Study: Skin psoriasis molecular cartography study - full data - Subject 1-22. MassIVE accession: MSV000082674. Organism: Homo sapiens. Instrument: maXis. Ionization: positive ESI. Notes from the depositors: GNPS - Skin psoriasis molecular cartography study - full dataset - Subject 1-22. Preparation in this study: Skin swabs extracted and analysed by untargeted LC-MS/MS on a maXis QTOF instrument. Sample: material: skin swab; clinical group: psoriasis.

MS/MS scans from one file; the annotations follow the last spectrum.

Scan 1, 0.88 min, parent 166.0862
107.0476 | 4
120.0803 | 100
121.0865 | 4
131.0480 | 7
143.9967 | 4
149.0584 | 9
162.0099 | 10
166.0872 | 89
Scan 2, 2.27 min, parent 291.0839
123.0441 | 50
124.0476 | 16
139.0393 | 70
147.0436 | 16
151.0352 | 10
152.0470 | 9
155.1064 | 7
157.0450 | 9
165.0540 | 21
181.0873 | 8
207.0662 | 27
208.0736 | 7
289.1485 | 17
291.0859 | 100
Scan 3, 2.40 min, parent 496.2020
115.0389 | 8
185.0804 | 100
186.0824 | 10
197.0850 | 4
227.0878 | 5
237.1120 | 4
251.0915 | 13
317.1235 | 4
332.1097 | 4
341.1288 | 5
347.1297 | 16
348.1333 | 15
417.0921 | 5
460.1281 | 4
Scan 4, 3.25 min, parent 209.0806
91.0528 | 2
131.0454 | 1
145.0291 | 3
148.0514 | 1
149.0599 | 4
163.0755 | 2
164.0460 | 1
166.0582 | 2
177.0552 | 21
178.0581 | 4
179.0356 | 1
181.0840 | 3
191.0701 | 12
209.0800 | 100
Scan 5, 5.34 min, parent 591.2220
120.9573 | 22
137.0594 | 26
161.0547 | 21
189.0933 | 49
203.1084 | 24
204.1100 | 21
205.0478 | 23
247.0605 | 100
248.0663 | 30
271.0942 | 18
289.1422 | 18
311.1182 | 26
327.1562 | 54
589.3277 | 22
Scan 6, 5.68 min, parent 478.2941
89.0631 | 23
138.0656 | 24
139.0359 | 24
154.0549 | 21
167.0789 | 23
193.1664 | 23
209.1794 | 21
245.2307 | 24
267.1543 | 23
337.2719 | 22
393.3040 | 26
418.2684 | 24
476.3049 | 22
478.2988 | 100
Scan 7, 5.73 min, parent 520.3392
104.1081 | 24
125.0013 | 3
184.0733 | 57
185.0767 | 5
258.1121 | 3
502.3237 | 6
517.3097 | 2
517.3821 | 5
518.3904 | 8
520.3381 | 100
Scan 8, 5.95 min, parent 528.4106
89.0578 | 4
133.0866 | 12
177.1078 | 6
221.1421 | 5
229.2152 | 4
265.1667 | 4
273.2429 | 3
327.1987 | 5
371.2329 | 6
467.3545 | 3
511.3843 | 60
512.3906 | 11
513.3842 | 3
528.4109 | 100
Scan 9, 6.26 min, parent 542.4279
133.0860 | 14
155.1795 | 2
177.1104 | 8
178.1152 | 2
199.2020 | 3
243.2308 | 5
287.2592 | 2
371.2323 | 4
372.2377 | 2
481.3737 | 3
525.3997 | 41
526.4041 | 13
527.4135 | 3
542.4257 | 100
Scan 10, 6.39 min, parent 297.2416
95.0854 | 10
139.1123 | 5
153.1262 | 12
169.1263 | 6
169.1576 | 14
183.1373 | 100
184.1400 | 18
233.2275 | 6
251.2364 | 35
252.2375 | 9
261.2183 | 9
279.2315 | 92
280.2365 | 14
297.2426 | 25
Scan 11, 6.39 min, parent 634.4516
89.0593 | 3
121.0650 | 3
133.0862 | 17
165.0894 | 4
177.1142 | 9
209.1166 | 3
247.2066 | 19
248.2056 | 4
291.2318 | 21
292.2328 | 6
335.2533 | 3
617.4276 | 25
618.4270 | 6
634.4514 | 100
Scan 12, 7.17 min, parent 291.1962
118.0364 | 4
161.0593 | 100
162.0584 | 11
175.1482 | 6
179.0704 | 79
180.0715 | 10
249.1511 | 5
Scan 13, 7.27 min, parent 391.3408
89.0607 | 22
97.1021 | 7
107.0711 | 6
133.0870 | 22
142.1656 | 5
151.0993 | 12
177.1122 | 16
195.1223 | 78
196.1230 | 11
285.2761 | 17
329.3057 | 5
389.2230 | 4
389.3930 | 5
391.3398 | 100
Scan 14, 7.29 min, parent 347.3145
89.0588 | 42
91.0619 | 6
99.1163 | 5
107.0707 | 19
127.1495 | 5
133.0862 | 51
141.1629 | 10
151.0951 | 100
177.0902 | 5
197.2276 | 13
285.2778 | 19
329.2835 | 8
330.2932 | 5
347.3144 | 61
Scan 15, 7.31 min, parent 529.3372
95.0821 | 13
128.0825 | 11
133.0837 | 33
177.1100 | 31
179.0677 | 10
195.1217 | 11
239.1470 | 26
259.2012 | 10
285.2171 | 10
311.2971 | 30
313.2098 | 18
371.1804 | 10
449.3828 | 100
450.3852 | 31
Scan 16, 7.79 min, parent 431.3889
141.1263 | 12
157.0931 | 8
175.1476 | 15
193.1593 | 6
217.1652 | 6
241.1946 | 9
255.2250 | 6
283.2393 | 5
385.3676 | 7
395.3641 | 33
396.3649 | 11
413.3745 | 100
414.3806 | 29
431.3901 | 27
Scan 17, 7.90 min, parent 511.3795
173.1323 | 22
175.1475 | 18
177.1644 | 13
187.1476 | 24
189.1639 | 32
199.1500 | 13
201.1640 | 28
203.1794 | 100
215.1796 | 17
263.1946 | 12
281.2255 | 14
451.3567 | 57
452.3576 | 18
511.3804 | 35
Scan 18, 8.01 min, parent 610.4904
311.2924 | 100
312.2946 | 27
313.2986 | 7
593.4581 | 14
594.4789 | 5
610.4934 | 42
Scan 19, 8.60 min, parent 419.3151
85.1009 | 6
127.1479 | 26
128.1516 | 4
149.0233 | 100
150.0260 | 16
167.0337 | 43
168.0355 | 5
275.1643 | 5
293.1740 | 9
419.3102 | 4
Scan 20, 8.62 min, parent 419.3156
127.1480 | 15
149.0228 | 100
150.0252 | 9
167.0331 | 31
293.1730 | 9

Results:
1 (166.0862): Level 2: Phenylalanine | C9H11NO2 | [M+H]+ | NC(Cc1ccccc1)C(=O)O. Class: Carboxylic acids and derivatives.
Fragment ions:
- 120.0803 C8H10N+
- 131.0480 C9H7O+
- 149.0584 C9H9O2+
- 166.0872 C9H12NO2+ (precursor)
2 (291.0839): Tentative: epicatechin (C15H14O6, [M+H]+), Oc1cc(O)c2c(c1)OC(c1ccc(O)c(O)c1)C(O)C2, or a close isomer. Ambiguous: 3`,4,4`,5,7-Pentahydroxyflavan (Oc1cc(O)c2c(c1)OC(c1ccc(O)c(O)c1)CC2O) fits too. Class: Phenylpropanoids and polyketides > Flavonoids.
Fragment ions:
- 123.0441 C7H7O2+
- 139.0393 C7H7O3+
- 147.0436 C9H7O2+
- 165.0540 C9H9O3+
- 207.0662 C11H11O4+
- 291.0859 C15H15O6+ (precursor)
3 (496.2020): Likely formula C20H30O13 ([M+NH4]+, ion C20H34NO13+).
Fragment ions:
- 115.0389 C5H7O3+
- 185.0804 C9H13O4+
- 237.1120 C13H17O4+
- 251.0915 C13H15O5+
- 317.1235 C14H21O8+
4 (209.0806): Likely formula C11H12O4 ([M+H]+, ion C11H13O4+).
Fragment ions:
- 145.0291 C9H5O2+
- 149.0599 C9H9O2+
- 163.0755 C10H11O2+
- 177.0552 C10H9O3+
- 191.0701 C11H11O3+
- 209.0800 C11H13O4+ (precursor)
Structure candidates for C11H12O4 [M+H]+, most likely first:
- Sinapaldehyde, COc1cc(C=CC=O)cc(OC)c1O, p=0.33
- Methyl ferulate, COC(=O)C=Cc1ccc(O)c(OC)c1, p=0.04
- something else, p=0.63
5 (591.2220): Unknown.
6 (478.2941): LPE 18:2, C23H44NO7P, [M+H]+; lysophosphatidylethanolamine by its class-specific fragments. Double-bond position and branching are not determined.
Fragment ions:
- 337.2719 C21H37O3+
- 418.2684 C21H41NO5P+
7 (520.3392): lysophosphatidylcholine; LPC 18:2; C26H50NO7P; [M+H]+. The chain is known only by its carbons and double bonds.
Fragment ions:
- 104.1081 C5H14NO+
- 184.0733 C5H15NO4P+
- 258.1121 C15H16NO3+
- 520.3381 C26H51NO7P+ (precursor)
8 (528.4106): Likely formula C26H54O9 ([M+NH4]+, ion C26H58NO9+). Class: Organooxygen compounds.
Fragment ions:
- 133.0866 C6H13O3+
- 229.2152 C14H29O2+
- 273.2429 C16H33O3+
- 327.1987 C14H31O8+
- 467.3545 C24H51O8+
- 511.3843 C26H55O9+
- 528.4109 C26H58NO9+ (precursor)
Structure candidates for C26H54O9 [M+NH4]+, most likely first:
- CCCCCCCCCCOCCOCCOCCOCCOCCOCCOCCOCCO, p=0.48
- CC(C)CCCCCCCOCCOCCOCCOCCOCCOCCOCCOCCO, p=0.05
- CCCCCC(CCC)COCCOCCOCCOCCOCCOCCOCCOCCO, p=0.04
- something else, p=0.43
9 (542.4279): Likely formula C27H56O9 ([M+NH4]+, ion C27H60NO9+). Class: Organooxygen compounds.
Fragment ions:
- 133.0860 C6H13O3+
- 155.1795 C11H23+
- 243.2308 C15H31O2+
- 287.2592 C17H35O3+
- 481.3737 C25H53O8+
- 525.3997 C27H57O9+
- 542.4257 C27H60NO9+ (precursor)
Structure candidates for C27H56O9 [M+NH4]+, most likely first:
- CCCCCCCCCCCOCCOCCOCCOCCOCCOCCOCCOCCO, p=0.44
- CC(C)CCCCCCCCOCCOCCOCCOCCOCCOCCOCCOCCO (in silico), p=0.03
- something else, p=0.53
10 (297.2416): Likely formula C18H32O3 ([M+H]+, ion C18H33O3+).
Fragment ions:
- 95.0854 C7H11+
- 139.1123 C9H15O+
- 153.1262 C10H17O+
- 169.1576 C11H21O+
- 183.1373 C11H19O2+
- 233.2275 C17H29+
- 251.2364 C17H31O+
- 279.2315 C18H31O2+
- 297.2426 C18H33O3+ (precursor)
11 (634.4516): Ion formula C33H64NO10+; adduct and structure open. Class: Phenol ethers.
Fragment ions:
- 89.0593 C4H9O2+
- 121.0650 C8H9O+
- 133.0862 C6H13O3+
- 177.1142 C11H15NO+•
- 209.1166 C12H17O3+
- 247.2066 C17H27O+
- 291.2318 C19H31O2+
- 617.4276 C33H61O10+
- 634.4514 C33H64NO10+ (precursor)
12 (291.1962): [M+H]+ of C18H26O3: Octinoxate, CCCCC(CC)COC(=O)C=Cc1ccc(OC)cc1. Class: Cinnamic acids and derivatives.
Fragment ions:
- 161.0593 C10H9O2+ (*C(=O)C=Cc1ccc(OC)cc1)
- 175.1482 C13H19+
- 179.0704 C10H11O3+ (*OC(=O)C=Cc1ccc(OC)cc1)
Structure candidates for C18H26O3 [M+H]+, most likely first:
- Octinoxate, CCCCC(CC)COC(=O)C=Cc1ccc(OC)cc1, p=0.99
- something else, p=0.01
13 (391.3408): Likely formula C22H46O5 ([M+H]+, ion C22H47O5+). Class: Organooxygen compounds.
Fragment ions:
- 97.1021 C7H13+
- 107.0711 C4H11O3+
- 195.1223 C8H19O5+
- 329.3057 C20H41O3+
- 391.3398 C22H47O5+ (precursor)
Structure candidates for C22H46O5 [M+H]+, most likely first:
- 2-[2-[2-(2-tetradecoxyethoxy)ethoxy]ethoxy]ethanol, CCCCCCCCCCCCCCOCCOCCOCCOCCO, p=0.48
- something else, p=0.52
14 (347.3145): Ion formula C20H43O4+; adduct and structure open. Class: Organooxygen compounds.
Fragment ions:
- 99.1163 C7H15+
- 107.0707 C4H11O3+
- 141.1629 C10H21+
- 151.0951 C6H15O4+
- 197.2276 C14H29+
- 285.2778 C18H37O2+
- 347.3144 C20H43O4+ (precursor)
15 (529.3372): Not annotated.
16 (431.3889): Ion formula C29H51O2+; adduct and structure open.
Fragment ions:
- 141.1263 C9H17O+
- 175.1476 C13H19+
- 193.1593 C13H21O+
- 395.3641 C29H47+
- 413.3745 C29H49O+
- 431.3901 C29H51O2+ (precursor)
17 (511.3795): Ion formula C33H51O4+; adduct and structure open. Class: Prenol lipids.
Fragment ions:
- 173.1323 C13H17+
- 175.1475 C13H19+
- 177.1644 C13H21+
- 187.1476 C14H19+
- 189.1639 C14H21+
- 201.1640 C15H21+
- 203.1794 C15H23+
- 215.1796 C16H23+
- 281.2255 C21H29+
- 451.3567 C31H47O2+
- 511.3804 C33H51O4+ (precursor)
18 (610.4904): Likely formula C32H64O9 ([M+NH4]+, ion C32H68NO9+). Class: Fatty Acyls.
Fragment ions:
- 311.2924 C20H39O2+
- 593.4581 C32H65O9+
- 610.4934 C32H68NO9+ (precursor)
Structure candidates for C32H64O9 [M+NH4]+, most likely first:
- CCCCCCCCCCCCCCCCCC(=O)OCCOCCOCCOCCOCCOCCOCCO, p=0.57
- something else, p=0.43
19 (419.3151): Likely formula C26H42O4 ([M+H]+, ion C26H43O4+). Class: Benzene and substituted derivatives.
Fragment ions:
- 85.1009 C6H13+
- 127.1479 C9H19+
- 149.0233 C8H5O3+
- 167.0337 C8H7O4+
- 275.1643 C17H23O3+
- 293.1740 C17H25O4+
- 419.3102 C26H43O4+ (precursor)
Structure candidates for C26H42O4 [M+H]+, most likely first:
- bis(4,6-dimethylheptan-2-yl) benzene-1,2-dicarboxylate, CC(C)CC(C)CC(C)OC(=O)c1ccccc1C(=O)OC(C)CC(C)CC(C)C, p=0.34
- Di(2,6-dimethyl-4-heptyl) phthalate, CC(C)CC(CC(C)C)OC(=O)c1ccccc1C(=O)OC(CC(C)C)CC(C)C, p=0.07
- Dinonyl phthalate, CCCCCCCCCOC(=O)c1ccccc1C(=O)OCCCCCCCCC, p=0.05
- something else, p=0.54
20 (419.3156): Likely formula C26H42O4 ([M+H]+, ion C26H43O4+). Class: Benzene and substituted derivatives.
Fragment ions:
- 127.1480 C9H19+
- 149.0228 C8H5O3+
- 167.0331 C8H7O4+
- 293.1730 C17H25O4+
Structure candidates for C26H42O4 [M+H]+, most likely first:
- bis(4,6-dimethylheptan-2-yl) benzene-1,2-dicarboxylate, CC(C)CC(C)CC(C)OC(=O)c1ccccc1C(=O)OC(C)CC(C)CC(C)C, p=0.32
- Diisononyl phthalate, CC(C)CCCCCCOC(=O)c1ccccc1C(=O)OCCCCCCC(C)C, p=0.15
- Di(2,6-dimethyl-4-heptyl) phthalate, CC(C)CC(CC(C)C)OC(=O)c1ccccc1C(=O)OC(CC(C)C)CC(C)C, p=0.06
- Bis(3,5,5-trimethylhexyl) phthalate, CC(CCOC(=O)c1ccccc1C(=O)OCCC(C)CC(C)(C)C)CC(C)(C)C, p=0.04
- something else, p=0.43
